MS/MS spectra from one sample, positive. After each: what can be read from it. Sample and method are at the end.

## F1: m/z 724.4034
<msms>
  <pt mz="70.0660" height="100" annotation="C4H8N+"/>
  <pt mz="72.0817" height="14" annotation="C4H10N+"/>
  <pt mz="84.0451" height="8" annotation="C4H6NO+"/>
  <pt mz="101.0715" height="13" annotation="C4H9N2O+"/>
  <pt mz="104.0537" height="8"/>
  <pt mz="110.0720" height="12" annotation="C5H8N3+"/>
  <pt mz="115.0872" height="9" annotation="C5H11N2O+"/>
  <pt mz="120.0814" height="23" annotation="C8H10N+"/>
  <pt mz="155.0818" height="27" annotation="C7H11N2O2+"/>
  <pt mz="183.1499" height="29" annotation="C10H19N2O+"/>
  <pt mz="205.1190" height="7" annotation="C8H17N2O4+"/>
  <pt mz="217.1335" height="9" annotation="C13H17N2O+"/>
  <pt mz="226.1190" height="11" annotation="C10H16N3O3+"/>
  <pt mz="235.1192" height="9"/>
  <pt mz="252.1348" height="15" annotation="C12H18N3O3+"/>
  <pt mz="337.2242" height="21"/>
  <pt mz="365.2195" height="16" annotation="C18H29N4O4+"/>
  <pt mz="480.2831" height="15" annotation="C23H38N5O6+"/>
</msms>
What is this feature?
Ion C37H54N7O8+, likely [M+H]+ of C37H53N7O8; structure open. Retention time: 9.5 min.
Structure candidates for C37H53N7O8 [M+H]+, most likely first: 0.09 CCC(C)C(NC(=O)C1CCCN1C(=O)CNC(=O)C1CCCN1C(=O)C(Cc1ccccc1)NC(=O)C1CCCN1)C(=O)N1CCCC1C(=O)O (in silico) | 0.03 CC(C)CC(NC(=O)C1CCCN1C(=O)CNC(=O)C1CCCN1C(=O)C(Cc1ccccc1)NC(=O)C1CCCN1)C(=O)N1CCCC1C(=O)O (in silico) | 0.88 other

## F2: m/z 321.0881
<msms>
  <pt mz="247.0873" height="44" annotation="C16H11N2O+"/>
  <pt mz="275.0824" height="15" annotation="C17H11N2O2+"/>
  <pt mz="303.0772" height="100" annotation="C18H11N2O3+"/>
  <pt mz="321.0876" height="54" annotation="C18H13N2O4+ precursor"/>
</msms>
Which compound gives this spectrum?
Ion C18H13N2O4+, likely [M+H]+ of C18H12N2O4; structure open. Retention time: 12.0 min.

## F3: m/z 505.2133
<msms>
  <pt mz="70.0660" height="100" annotation="C4H8N+"/>
  <pt mz="86.0972" height="10" annotation="C5H12N+"/>
  <pt mz="167.0821" height="9" annotation="C8H11N2O2+"/>
  <pt mz="217.1340" height="5" annotation="C13H17N2O+"/>
  <pt mz="263.1397" height="74" annotation="C14H19N2O3+"/>
  <pt mz="279.1345" height="5" annotation="C14H19N2O4+"/>
</msms>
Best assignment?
Ion C24H33N4O6S+, likely [M+H]+ of C24H32N4O6S; structure open. Retention time: 10.1 min.

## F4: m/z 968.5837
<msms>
  <pt mz="70.0659" height="54" annotation="C4H8N+"/>
  <pt mz="72.0816" height="13" annotation="C4H10N+"/>
  <pt mz="169.1342" height="24" annotation="C9H17N2O+"/>
  <pt mz="185.7742" height="7"/>
  <pt mz="197.1289" height="24" annotation="C10H17N2O2+"/>
  <pt mz="199.1082" height="8" annotation="C9H15N2O3+"/>
  <pt mz="217.1342" height="14" annotation="C13H17N2O+"/>
  <pt mz="245.1295" height="22" annotation="C14H17N2O2+"/>
  <pt mz="296.1981" height="8" annotation="C15H26N3O3+"/>
  <pt mz="298.1772" height="27" annotation="C14H24N3O4+"/>
  <pt mz="369.2507" height="11"/>
  <pt mz="376.2225" height="9" annotation="C16H26N9O2+"/>
  <pt mz="397.2458" height="31"/>
  <pt mz="473.2769" height="100"/>
  <pt mz="496.3168" height="7" annotation="C25H38N9O2+"/>
  <pt mz="770.3416" height="7"/>
  <pt mz="882.6721" height="7"/>
  <pt mz="906.6413" height="8"/>
</msms>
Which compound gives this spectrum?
Ion C49H78N9O11+, likely [M+H]+ of C49H77N9O11; structure open. Class: Polypeptides. Retention time: 11.2 min.
Structure candidates for C49H77N9O11 [M+H]+, most likely first: 0.28 CC(C)CC(NC(=O)C(Cc1ccccc1)NC(=O)C1CCCN1C(=O)C1CCCN1C(=O)C(NC(=O)C(NC(=O)C(NC(=O)C1CCCN1C(=O)C(N)C(C)O)C(C)C)C(C)C)C(C)C)C(=O)O | 0.72 other

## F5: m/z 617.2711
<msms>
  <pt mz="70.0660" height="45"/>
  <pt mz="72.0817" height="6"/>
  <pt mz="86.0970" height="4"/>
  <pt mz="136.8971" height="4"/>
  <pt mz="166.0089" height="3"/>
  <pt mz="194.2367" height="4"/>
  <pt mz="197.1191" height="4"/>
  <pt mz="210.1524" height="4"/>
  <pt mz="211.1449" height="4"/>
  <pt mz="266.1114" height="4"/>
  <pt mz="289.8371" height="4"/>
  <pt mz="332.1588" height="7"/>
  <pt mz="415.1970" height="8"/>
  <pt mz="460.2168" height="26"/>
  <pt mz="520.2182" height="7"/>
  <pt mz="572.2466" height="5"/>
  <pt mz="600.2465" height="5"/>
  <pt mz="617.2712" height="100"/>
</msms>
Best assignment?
No annotation. Retention time: 12.2 min.

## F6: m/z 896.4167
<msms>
  <pt mz="70.0296" height="41" annotation="C3H4NO+"/>
  <pt mz="70.0660" height="77" annotation="C4H8N+"/>
  <pt mz="84.0452" height="30" annotation="C4H6NO+"/>
  <pt mz="86.0972" height="70" annotation="C5H12N+"/>
  <pt mz="101.0715" height="47" annotation="C4H9N2O+"/>
  <pt mz="120.0813" height="41" annotation="C8H10N+"/>
  <pt mz="185.0564" height="28" annotation="C7H9N2O4+"/>
  <pt mz="230.0779" height="100" annotation="C8H12N3O5+"/>
  <pt mz="243.1091" height="30"/>
  <pt mz="247.1044" height="64" annotation="C8H15N4O5+"/>
  <pt mz="276.1350" height="32" annotation="C14H18N3O3+"/>
  <pt mz="279.1348" height="70" annotation="C14H19N2O4+"/>
  <pt mz="341.1098" height="38"/>
  <pt mz="358.1363" height="93"/>
  <pt mz="392.2180" height="28" annotation="C18H28N6O4+•"/>
  <pt mz="443.1579" height="28"/>
  <pt mz="505.2056" height="64"/>
  <pt mz="618.2905" height="54"/>
</msms>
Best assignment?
Ion C42H58N9O13+, likely [M+H]+ of C42H57N9O13; structure open. Class: Polypeptides. Retention time: 9.9 min.

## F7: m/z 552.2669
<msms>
  <pt mz="69.0344" height="100" annotation="C4H5O+"/>
  <pt mz="70.0660" height="54"/>
  <pt mz="72.0817" height="10"/>
  <pt mz="86.0971" height="11"/>
  <pt mz="87.0448" height="13" annotation="C4H7O2+"/>
  <pt mz="155.0707" height="52" annotation="C8H11O3+"/>
  <pt mz="173.0814" height="10" annotation="C8H13O4+"/>
  <pt mz="183.1501" height="8"/>
  <pt mz="229.1555" height="8"/>
  <pt mz="259.1186" height="10" annotation="C12H19O6+"/>
  <pt mz="345.1555" height="7" annotation="C16H25O8+"/>
</msms>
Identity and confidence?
Ion formula C24H42NO13+; adduct and structure open. Class: Carboxylic acids and derivatives. Retention time: 11.8 min.

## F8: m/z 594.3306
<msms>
  <pt mz="70.0660" height="62" annotation="C4H8N+"/>
  <pt mz="184.1124" height="10" annotation="C13H14N+"/>
  <pt mz="213.1392" height="14" annotation="C14H17N2+"/>
  <pt mz="221.1294" height="5" annotation="C12H17N2O2+"/>
  <pt mz="229.1548" height="11" annotation="C11H21N2O3+"/>
  <pt mz="241.1342" height="37" annotation="C15H17N2O+"/>
  <pt mz="249.1243" height="35" annotation="C13H17N2O3+"/>
  <pt mz="269.1291" height="100" annotation="C16H17N2O2+"/>
  <pt mz="310.1923" height="39" annotation="C19H24N3O+"/>
  <pt mz="338.1871" height="38" annotation="C20H24N3O2+"/>
  <pt mz="366.1821" height="19" annotation="C21H24N3O3+"/>
</msms>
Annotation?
Ion C32H44N5O6+, likely [M+H]+ of C32H43N5O6; structure open. Retention time: 14.4 min.

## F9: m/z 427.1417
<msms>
  <pt mz="70.0661" height="33" annotation="C4H8N+"/>
  <pt mz="72.0817" height="10"/>
  <pt mz="86.0973" height="6"/>
  <pt mz="130.0657" height="34" annotation="C9H8N+"/>
  <pt mz="169.0765" height="11" annotation="C11H9N2+"/>
  <pt mz="213.0667" height="19" annotation="C12H9N2O2+"/>
  <pt mz="215.0823" height="25" annotation="C12H11N2O2+"/>
  <pt mz="280.0726" height="12" annotation="C15H10N3O3+"/>
  <pt mz="293.0955" height="5"/>
  <pt mz="298.0832" height="24" annotation="C15H12N3O4+"/>
  <pt mz="307.1109" height="14" annotation="C21H13N3+•"/>
  <pt mz="308.1192" height="58" annotation="C21H14N3+"/>
  <pt mz="326.1310" height="5"/>
  <pt mz="336.1141" height="21" annotation="C22H14N3O+"/>
  <pt mz="339.1023" height="6"/>
  <pt mz="353.1169" height="5"/>
  <pt mz="354.1247" height="100" annotation="C22H16N3O2+"/>
  <pt mz="427.1432" height="15" annotation="C24H19N4O4+ precursor"/>
</msms>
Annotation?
Ion C24H19N4O4+, likely [M+H]+ of C24H18N4O4; structure open. Class: Harmala alkaloids. Retention time: 11.5 min.
Structure candidates for C24H18N4O4 [M+H]+, most likely first: 0.22 O=C(O)c1cc2c([nH]c3ccccc32)c(C2NC(C(=O)O)Cc3c2[nH]c2ccccc32)n1 (in silico) | 0.78 other

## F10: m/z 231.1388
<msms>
  <pt mz="58.0661" height="31"/>
  <pt mz="59.0694" height="8"/>
  <pt mz="62.0610" height="3"/>
  <pt mz="79.0550" height="2" annotation="C6H7+"/>
  <pt mz="81.0706" height="32" annotation="C6H9+"/>
  <pt mz="107.0499" height="9" annotation="C7H7O+"/>
  <pt mz="109.0654" height="36" annotation="C7H9O+"/>
  <pt mz="133.0654" height="7" annotation="C9H9O+"/>
  <pt mz="135.0809" height="12" annotation="C9H11O+"/>
  <pt mz="161.0965" height="5" annotation="C11H13O+"/>
  <pt mz="175.1120" height="10" annotation="C12H15O+"/>
  <pt mz="185.0967" height="3" annotation="C13H13O+"/>
  <pt mz="203.1074" height="5" annotation="C13H15O2+"/>
  <pt mz="203.1184" height="3"/>
  <pt mz="203.1439" height="12" annotation="C14H19O+"/>
  <pt mz="213.2413" height="5"/>
  <pt mz="216.1148" height="3"/>
  <pt mz="231.1385" height="100" annotation="C15H19O2+ precursor"/>
</msms>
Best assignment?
Ion formula C15H19O2+; adduct and structure open. Retention time: 13.9 min.

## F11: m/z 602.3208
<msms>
  <pt mz="70.0660" height="100" annotation="C4H8N+"/>
  <pt mz="72.0816" height="8" annotation="C4H10N+"/>
  <pt mz="116.0712" height="15" annotation="C5H10NO2+"/>
  <pt mz="167.0821" height="5" annotation="C8H11N2O2+"/>
  <pt mz="217.1342" height="39" annotation="C13H17N2O+"/>
  <pt mz="229.1553" height="22" annotation="C11H21N2O3+"/>
  <pt mz="230.1142" height="7" annotation="C9H16N3O4+"/>
  <pt mz="245.1291" height="10" annotation="C14H17N2O2+"/>
  <pt mz="263.1398" height="5" annotation="C14H19N2O3+"/>
  <pt mz="340.1334" height="9"/>
  <pt mz="360.1929" height="5" annotation="C19H26N3O4+"/>
</msms>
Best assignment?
Ion C30H44N5O8+, likely [M+H]+ of C30H43N5O8; structure open. Retention time: 10.2 min.

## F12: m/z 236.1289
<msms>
  <pt mz="71.0499" height="6" annotation="C4H7O+"/>
  <pt mz="84.0452" height="7"/>
  <pt mz="84.0815" height="12"/>
  <pt mz="102.0557" height="5"/>
  <pt mz="120.0814" height="100" annotation="C8H10N+ phenylalanine immonium"/>
  <pt mz="148.0818" height="4"/>
  <pt mz="166.0868" height="53" annotation="C9H12NO2+"/>
  <pt mz="185.0714" height="6"/>
</msms>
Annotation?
Putatively Phe-C4:0 (C13H17NO3, [M+H]+): CCCC(=O)NC(Cc1ccccc1)C(=O)O. Retention time: 10.1 min.

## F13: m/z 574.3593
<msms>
  <pt mz="70.0660" height="58" annotation="C4H8N+"/>
  <pt mz="72.0816" height="15" annotation="C4H10N+"/>
  <pt mz="86.0971" height="9" annotation="C5H12N+"/>
  <pt mz="110.0719" height="5" annotation="C5H8N3+"/>
  <pt mz="120.0815" height="8" annotation="C8H10N+"/>
  <pt mz="171.1497" height="4" annotation="C9H19N2O+"/>
  <pt mz="251.1368" height="6"/>
  <pt mz="318.2158" height="7" annotation="C16H29N3NaO2+"/>
  <pt mz="364.2214" height="17"/>
  <pt mz="461.2748" height="55" annotation="C22H38N4NaO5+"/>
  <pt mz="474.7438" height="5"/>
  <pt mz="475.2466" height="5"/>
  <pt mz="574.3594" height="100" annotation="C28H49N5NaO6+ precursor"/>
</msms>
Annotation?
Ion C28H49N5NaO6+, likely [M+Na]+ of C28H49N5O6; structure open. This ion alone may not settle the call. Retention time: 10.2 min.

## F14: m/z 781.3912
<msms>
  <pt mz="70.0660" height="66" annotation="C4H8N+"/>
  <pt mz="84.0451" height="12" annotation="C4H6NO+"/>
  <pt mz="86.0973" height="16" annotation="C5H12N+"/>
  <pt mz="87.0561" height="20" annotation="C3H7N2O+"/>
  <pt mz="120.0813" height="48" annotation="C8H10N+"/>
  <pt mz="132.0773" height="45" annotation="C4H10N3O2+"/>
  <pt mz="209.0565" height="8" annotation="C9H9N2O4+"/>
  <pt mz="226.0829" height="31" annotation="C9H12N3O4+"/>
  <pt mz="226.1190" height="12" annotation="C10H16N3O3+"/>
  <pt mz="243.1095" height="100" annotation="C9H15N4O4+"/>
  <pt mz="245.1291" height="14" annotation="C14H17N2O2+"/>
  <pt mz="279.1346" height="21" annotation="C14H19N2O4+"/>
  <pt mz="342.1824" height="6" annotation="C19H24N3O3+"/>
  <pt mz="373.1519" height="7" annotation="C18H21N4O5+"/>
  <pt mz="390.1779" height="81"/>
  <pt mz="503.2614" height="17"/>
  <pt mz="583.3254" height="15"/>
  <pt mz="682.3959" height="6" annotation="C35H52N7O7+"/>
</msms>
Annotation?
Ion C38H53N8O10+, likely [M+H]+ of C38H52N8O10; structure open. Class: Polypeptides. Retention time: 9.2 min.

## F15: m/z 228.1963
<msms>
  <pt mz="55.0552" height="26" annotation="C4H7+"/>
  <pt mz="67.0551" height="34" annotation="C5H7+"/>
  <pt mz="69.0708" height="21" annotation="C5H9+"/>
  <pt mz="81.0707" height="52" annotation="C6H9+"/>
  <pt mz="83.0864" height="45" annotation="C6H11+"/>
  <pt mz="93.0705" height="10" annotation="C7H9+"/>
  <pt mz="95.0863" height="100" annotation="C7H11+"/>
  <pt mz="97.0656" height="11" annotation="C6H9O+"/>
  <pt mz="97.1019" height="31" annotation="C7H13+"/>
  <pt mz="109.1018" height="66" annotation="C8H13+"/>
  <pt mz="111.0810" height="12" annotation="C7H11O+"/>
  <pt mz="119.0860" height="11" annotation="C9H11+"/>
  <pt mz="133.1017" height="27" annotation="C10H13+"/>
  <pt mz="147.1173" height="10" annotation="C11H15+"/>
  <pt mz="151.1488" height="10" annotation="C11H19+"/>
  <pt mz="175.1488" height="54" annotation="C13H19+"/>
  <pt mz="193.1594" height="23" annotation="C13H21O+"/>
  <pt mz="211.1696" height="10" annotation="C13H23O2+"/>
</msms>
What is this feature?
Ion formula C13H26NO2+; adduct and structure open. Retention time: 12.5 min.

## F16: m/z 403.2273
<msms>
  <pt mz="76.0223" height="8" annotation="C2H6NS+"/>
  <pt mz="81.0707" height="17" annotation="C6H9+"/>
  <pt mz="93.0705" height="8" annotation="C7H9+"/>
  <pt mz="95.0861" height="22" annotation="C7H11+"/>
  <pt mz="107.0861" height="7" annotation="C8H11+"/>
  <pt mz="109.1018" height="21" annotation="C8H13+"/>
  <pt mz="116.0170" height="43" annotation="C4H6NOS+"/>
  <pt mz="125.0965" height="8" annotation="C8H13O+"/>
  <pt mz="144.0117" height="35" annotation="C5H6NO2S+"/>
  <pt mz="162.0224" height="100" annotation="C5H8NO3S+"/>
  <pt mz="165.1643" height="17" annotation="C12H21+"/>
  <pt mz="189.1646" height="19" annotation="C14H21+"/>
  <pt mz="197.1361" height="7" annotation="C12H21S+"/>
  <pt mz="207.1752" height="59" annotation="C14H23O+"/>
  <pt mz="282.1897" height="7" annotation="C16H28NOS+"/>
  <pt mz="300.1998" height="7" annotation="C16H30NO2S+"/>
  <pt mz="380.9567" height="6"/>
  <pt mz="386.2010" height="23" annotation="C19H32NO5S+"/>
</msms>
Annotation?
Ion formula C19H35N2O5S+; adduct and structure open. Class: Carboxylic acids and derivatives. Retention time: 14.1 min.

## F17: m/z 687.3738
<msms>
  <pt mz="70.0660" height="100" annotation="C4H8N+"/>
  <pt mz="72.0816" height="13" annotation="C4H10N+"/>
  <pt mz="84.0452" height="5" annotation="C4H6NO+"/>
  <pt mz="86.0972" height="19" annotation="C5H12N+"/>
  <pt mz="101.0715" height="5" annotation="C4H9N2O+"/>
  <pt mz="120.0814" height="10" annotation="C8H10N+"/>
  <pt mz="217.1341" height="8" annotation="C13H17N2O+"/>
  <pt mz="229.1554" height="13" annotation="C11H21N2O3+"/>
  <pt mz="230.1138" height="6" annotation="C9H16N3O4+"/>
  <pt mz="245.1137" height="17" annotation="C10H17N2O5+"/>
  <pt mz="245.1277" height="5"/>
  <pt mz="304.1049" height="5" annotation="C13H14N5O4+"/>
  <pt mz="340.1619" height="5"/>
</msms>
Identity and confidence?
Ion formula C34H51N6O9+; adduct and structure open. Retention time: 12.1 min.

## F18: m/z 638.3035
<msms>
  <pt mz="69.0344" height="100" annotation="C4H5O+"/>
  <pt mz="70.0660" height="55"/>
  <pt mz="86.0972" height="16"/>
  <pt mz="87.0448" height="10" annotation="C4H7O2+"/>
  <pt mz="115.0873" height="4"/>
  <pt mz="155.0707" height="38" annotation="C8H11O3+"/>
  <pt mz="173.0817" height="7" annotation="C8H13O4+"/>
  <pt mz="173.1290" height="15"/>
  <pt mz="226.1193" height="8"/>
  <pt mz="259.1184" height="6" annotation="C12H19O6+"/>
  <pt mz="340.1622" height="6" annotation="C13H26NO9+"/>
  <pt mz="345.1552" height="5" annotation="C16H25O8+"/>
</msms>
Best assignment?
Ion formula C28H48NO15+; adduct and structure open. This ion alone may not settle the call. Retention time: 12.6 min.

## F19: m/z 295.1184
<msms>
  <pt mz="57.0708" height="12" annotation="C4H9+"/>
  <pt mz="85.0292" height="21" annotation="C4H5O2+"/>
  <pt mz="101.0240" height="9" annotation="C4H5O3+"/>
  <pt mz="133.0653" height="100" annotation="C9H9O+"/>
  <pt mz="139.1120" height="7" annotation="C9H15O+"/>
  <pt mz="175.1124" height="5" annotation="C12H15O+"/>
  <pt mz="193.1224" height="8" annotation="C12H17O2+"/>
  <pt mz="221.1178" height="29" annotation="C13H17O3+"/>
  <pt mz="239.1290" height="5" annotation="C13H19O4+"/>
  <pt mz="277.2167" height="4"/>
</msms>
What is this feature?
Ion formula C15H19O6+; adduct and structure open. Retention time: 13.8 min.

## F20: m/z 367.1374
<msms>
  <pt mz="70.0660" height="4"/>
  <pt mz="195.0634" height="43" annotation="C8H12NaO4+"/>
  <pt mz="281.1002" height="63" annotation="C12H18NaO6+"/>
  <pt mz="367.1372" height="100" annotation="C16H24NaO8+ precursor"/>
</msms>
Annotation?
Ion formula C16H24NaO8+; adduct and structure open. Retention time: 11.7 min.

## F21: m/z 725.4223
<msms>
  <pt mz="70.0659" height="75" annotation="C4H8N+"/>
  <pt mz="72.0816" height="41" annotation="C4H10N+"/>
  <pt mz="74.0609" height="13" annotation="C3H8NO+"/>
  <pt mz="86.0972" height="20" annotation="C5H12N+"/>
  <pt mz="101.0715" height="18" annotation="C4H9N2O+"/>
  <pt mz="169.1342" height="58" annotation="C9H17N2O+"/>
  <pt mz="197.1291" height="100" annotation="C10H17N2O2+"/>
  <pt mz="199.1082" height="11" annotation="C9H15N2O3+"/>
  <pt mz="212.1039" height="16" annotation="C9H14N3O3+"/>
  <pt mz="213.0873" height="12" annotation="C9H13N2O4+"/>
  <pt mz="229.1554" height="14" annotation="C11H21N2O3+"/>
  <pt mz="230.1141" height="49" annotation="C9H16N3O4+"/>
  <pt mz="296.1975" height="61" annotation="C15H26N3O3+"/>
  <pt mz="298.1766" height="11" annotation="C14H24N3O4+"/>
  <pt mz="331.1616" height="14"/>
  <pt mz="395.2670" height="19"/>
  <pt mz="397.2451" height="11"/>
  <pt mz="707.4092" height="13" annotation="C33H55N8O9+"/>
</msms>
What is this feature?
Ion C33H57N8O10+, likely [M+H]+ of C33H56N8O10; structure open. Retention time: 11.6 min.

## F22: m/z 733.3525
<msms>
  <pt mz="70.0297" height="34" annotation="C3H4NO+"/>
  <pt mz="70.0660" height="100" annotation="C4H8N+"/>
  <pt mz="84.0452" height="44" annotation="C4H6NO+"/>
  <pt mz="86.0973" height="70" annotation="C5H12N+"/>
  <pt mz="101.0715" height="66" annotation="C4H9N2O+"/>
  <pt mz="115.0508" height="30" annotation="C4H7N2O2+"/>
  <pt mz="120.0813" height="52" annotation="C8H10N+"/>
  <pt mz="185.0562" height="35" annotation="C7H9N2O4+"/>
  <pt mz="230.0779" height="93" annotation="C8H12N3O5+"/>
  <pt mz="243.1099" height="25" annotation="C9H15N4O4+"/>
  <pt mz="247.1047" height="58" annotation="C8H15N4O5+"/>
  <pt mz="323.0989" height="23"/>
  <pt mz="328.1297" height="22" annotation="C17H18N3O4+"/>
  <pt mz="358.1369" height="81" annotation="C13H20N5O7+"/>
  <pt mz="505.2063" height="75" annotation="C22H29N6O8+"/>
  <pt mz="584.2369" height="21" annotation="C28H34N5O9+"/>
  <pt mz="601.2643" height="25" annotation="C28H37N6O9+"/>
  <pt mz="618.2892" height="65" annotation="C28H40N7O9+"/>
</msms>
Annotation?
Ion C33H49N8O11+, likely [M+H]+ of C33H48N8O11; structure open. Class: Polypeptides. Retention time: 9.3 min.

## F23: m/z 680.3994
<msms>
  <pt mz="70.0660" height="68" annotation="C4H8N+"/>
  <pt mz="86.0972" height="10" annotation="C5H12N+"/>
  <pt mz="101.0716" height="9" annotation="C4H9N2O+"/>
  <pt mz="115.0872" height="24" annotation="C5H11N2O+"/>
  <pt mz="197.1289" height="6" annotation="C10H17N2O2+"/>
  <pt mz="198.1244" height="16" annotation="C9H16N3O2+"/>
  <pt mz="215.1394" height="5" annotation="C10H19N2O3+"/>
  <pt mz="226.1193" height="100" annotation="C10H16N3O3+"/>
  <pt mz="243.1345" height="13" annotation="C11H19N2O4+"/>
  <pt mz="339.2036" height="37"/>
  <pt mz="356.2192" height="4" annotation="C17H30N3O5+"/>
  <pt mz="440.2524" height="6" annotation="C20H34N5O6+"/>
  <pt mz="451.2198" height="5" annotation="C21H31N4O7+"/>
  <pt mz="468.2468" height="38" annotation="C21H34N5O7+"/>
  <pt mz="553.3371" height="6" annotation="C26H45N6O7+"/>
  <pt mz="567.3156" height="6" annotation="C26H43N6O8+"/>
  <pt mz="581.3312" height="18" annotation="C27H45N6O8+"/>
  <pt mz="680.3984" height="14" annotation="C32H54N7O9+ precursor"/>
</msms>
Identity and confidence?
Ion C32H54N7O9+, likely [M+H]+ of C32H53N7O9; structure open. Class: Carboxylic acids and derivatives. Retention time: 8.8 min.

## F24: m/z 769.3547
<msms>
  <pt mz="70.0661" height="100" annotation="C4H8N+"/>
  <pt mz="72.0817" height="17" annotation="C4H10N+"/>
  <pt mz="84.0816" height="5" annotation="C5H10N+"/>
  <pt mz="86.0972" height="24" annotation="C5H12N+"/>
  <pt mz="117.1297" height="5"/>
  <pt mz="120.0814" height="9" annotation="C8H10N+"/>
  <pt mz="136.0763" height="5" annotation="C8H10NO+"/>
  <pt mz="211.1452" height="5" annotation="C11H19N2O2+"/>
  <pt mz="226.1193" height="6" annotation="C10H16N3O3+"/>
  <pt mz="229.1551" height="10" annotation="C11H21N2O3+"/>
  <pt mz="230.1142" height="9" annotation="C9H16N3O4+"/>
  <pt mz="408.0321" height="5"/>
  <pt mz="412.1850" height="5"/>
  <pt mz="509.2390" height="9" annotation="C25H34N4NaO6+"/>
  <pt mz="626.2961" height="19" annotation="C33H41N5NaO6+"/>
  <pt mz="672.3030" height="16" annotation="C34H43N5NaO8+"/>
  <pt mz="745.4041" height="5"/>
  <pt mz="769.3560" height="76" annotation="C39H50N6NaO9+ precursor"/>
</msms>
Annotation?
Ion C39H50N6NaO9+, likely [M+Na]+ of C39H50N6O9; structure open. Class: Polypeptides. Retention time: 11.2 min.

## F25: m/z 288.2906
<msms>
  <pt mz="57.0708" height="5" annotation="C4H9+"/>
  <pt mz="67.0701" height="1"/>
  <pt mz="70.0662" height="2"/>
  <pt mz="71.0865" height="3" annotation="C5H11+"/>
  <pt mz="88.0765" height="12"/>
  <pt mz="100.0424" height="1"/>
  <pt mz="102.0556" height="1"/>
  <pt mz="106.0869" height="19"/>
  <pt mz="116.0711" height="6"/>
  <pt mz="117.0819" height="1"/>
  <pt mz="147.9969" height="1"/>
  <pt mz="162.8938" height="1"/>
  <pt mz="175.8291" height="1"/>
  <pt mz="228.2328" height="13" annotation="C14H30NO+"/>
  <pt mz="234.0940" height="1"/>
  <pt mz="270.2802" height="3" annotation="C17H36NO+"/>
  <pt mz="288.2905" height="100" annotation="C17H38NO2+ precursor"/>
</msms>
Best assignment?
Ion formula C17H38NO2+; adduct and structure open. Retention time: 13.9 min.

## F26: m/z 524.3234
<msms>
  <pt mz="87.0447" height="8" annotation="C4H7O2+"/>
  <pt mz="89.0605" height="100"/>
  <pt mz="105.0706" height="82" annotation="C8H9+"/>
  <pt mz="119.0496" height="5" annotation="C8H7O+"/>
  <pt mz="121.0654" height="100" annotation="C8H9O+"/>
  <pt mz="131.0859" height="4" annotation="C10H11+"/>
  <pt mz="133.0864" height="77"/>
  <pt mz="147.0808" height="9" annotation="C10H11O+"/>
  <pt mz="165.0915" height="25" annotation="C10H13O2+"/>
  <pt mz="177.1128" height="17"/>
  <pt mz="209.1174" height="7" annotation="C12H17O3+"/>
  <pt mz="225.1289" height="5" annotation="C16H17O+"/>
  <pt mz="229.8031" height="5"/>
  <pt mz="269.1544" height="25" annotation="C18H21O2+"/>
  <pt mz="364.0799" height="5"/>
  <pt mz="403.2349" height="22" annotation="C20H35O8+"/>
  <pt mz="507.1368" height="4"/>
  <pt mz="507.2958" height="19" annotation="C28H43O8+"/>
</msms>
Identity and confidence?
Best ion formula, uncertain: C28H46NO8+. Retention time: 14.4 min.

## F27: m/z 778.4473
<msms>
  <pt mz="70.0660" height="80" annotation="C4H8N+"/>
  <pt mz="86.0973" height="5" annotation="C5H12N+"/>
  <pt mz="115.0872" height="8" annotation="C5H11N2O+"/>
  <pt mz="198.1239" height="11" annotation="C9H16N3O2+"/>
  <pt mz="226.1194" height="54" annotation="C10H16N3O3+"/>
  <pt mz="229.1553" height="55" annotation="C11H21N2O3+"/>
  <pt mz="243.1095" height="9" annotation="C9H15N4O4+"/>
  <pt mz="326.2083" height="100" annotation="C16H28N3O4+"/>
  <pt mz="340.1628" height="64" annotation="C14H22N5O5+"/>
  <pt mz="425.2522" height="19"/>
  <pt mz="436.2214" height="5" annotation="C20H30N5O6+"/>
  <pt mz="453.2473" height="53" annotation="C20H33N6O6+"/>
  <pt mz="778.4470" height="13" annotation="C36H60N9O10+ precursor"/>
</msms>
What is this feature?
Ion C36H60N9O10+, likely [M+H]+ of C36H59N9O10; structure open. Retention time: 8.6 min.

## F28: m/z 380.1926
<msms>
  <pt mz="55.0552" height="10" annotation="C4H7+"/>
  <pt mz="69.0344" height="100" annotation="C4H5O+"/>
  <pt mz="70.0660" height="65"/>
  <pt mz="72.0816" height="77"/>
  <pt mz="86.0972" height="6"/>
  <pt mz="87.0448" height="30" annotation="C4H7O2+"/>
  <pt mz="105.0554" height="10" annotation="C4H9O3+"/>
  <pt mz="118.0867" height="12"/>
  <pt mz="136.0761" height="40"/>
  <pt mz="143.1184" height="6"/>
  <pt mz="155.0707" height="30" annotation="C8H11O3+"/>
  <pt mz="173.0814" height="23" annotation="C8H13O4+"/>
  <pt mz="191.0922" height="10" annotation="C8H15O5+"/>
  <pt mz="217.1341" height="8"/>
  <pt mz="245.1291" height="7"/>
  <pt mz="259.1181" height="12" annotation="C12H19O6+"/>
  <pt mz="277.1290" height="8" annotation="C12H21O7+"/>
  <pt mz="345.6692" height="6"/>
</msms>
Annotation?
Ion formula C16H30NO9+; adduct and structure open. Retention time: 10.1 min.

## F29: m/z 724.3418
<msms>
  <pt mz="69.0344" height="100" annotation="C4H5O+"/>
  <pt mz="70.0661" height="25"/>
  <pt mz="86.0973" height="4"/>
  <pt mz="87.0448" height="5" annotation="C4H7O2+"/>
  <pt mz="155.0707" height="53" annotation="C8H11O3+"/>
  <pt mz="241.1076" height="9" annotation="C12H17O5+"/>
  <pt mz="259.1182" height="4" annotation="C12H19O6+"/>
</msms>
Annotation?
Ion formula C32H54NO17+; adduct and structure open. Class: Carboxylic acids and derivatives. Retention time: 13.1 min.

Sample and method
Organism or sample type: Pseudomonas fluorescens
Acquired on: Q Exactive
Preparation in this study: Strains cultured, extracted and analyzed by LC-MS/MS on a Q Exactive.
Strain: XD-MeHg-B2
Dataset: Tiny Earth JGI strains Batch 1
Keywords: Tiny Earth, JGI, Antibiotic Discovery
